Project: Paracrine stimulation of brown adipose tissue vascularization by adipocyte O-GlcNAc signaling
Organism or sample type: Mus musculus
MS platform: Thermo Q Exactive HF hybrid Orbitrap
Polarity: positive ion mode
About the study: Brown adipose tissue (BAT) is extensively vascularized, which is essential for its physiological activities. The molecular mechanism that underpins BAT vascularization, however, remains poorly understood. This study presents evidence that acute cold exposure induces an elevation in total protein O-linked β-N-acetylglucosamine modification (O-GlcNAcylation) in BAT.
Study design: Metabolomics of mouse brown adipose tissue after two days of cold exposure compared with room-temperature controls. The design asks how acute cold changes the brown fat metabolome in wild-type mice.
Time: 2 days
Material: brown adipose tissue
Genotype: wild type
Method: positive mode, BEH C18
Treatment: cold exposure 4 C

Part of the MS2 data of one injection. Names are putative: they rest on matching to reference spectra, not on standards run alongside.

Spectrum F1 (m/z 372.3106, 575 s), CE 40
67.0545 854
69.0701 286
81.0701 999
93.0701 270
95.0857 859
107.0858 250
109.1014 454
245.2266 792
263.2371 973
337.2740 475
Peaks explained: 263.2371 C18H31O+, 245.2266 C18H29+, 95.0857 C7H11+, 81.0701 C6H9+. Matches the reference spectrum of MG 18:2: C21H38O4, ion [M+NH4]+. Belongs to monoacylglycerol.

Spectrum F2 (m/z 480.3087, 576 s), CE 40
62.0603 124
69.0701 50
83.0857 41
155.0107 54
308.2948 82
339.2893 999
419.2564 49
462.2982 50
Assigned ions: 339.2893 C21H39O3+, 62.0603 C2H8NO+. Lipid: LPE 18:1 (C23H46NO7P, [M+H]+).

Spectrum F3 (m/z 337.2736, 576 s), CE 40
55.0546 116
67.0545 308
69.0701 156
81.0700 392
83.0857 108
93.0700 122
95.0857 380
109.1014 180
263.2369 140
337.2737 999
Assigned ions: 95.0857 C7H11+, 81.0700 C6H9+, 67.0545 C5H7+. Ion formula C21H37O3+; adduct and structure open. Estimated probability 1.00.
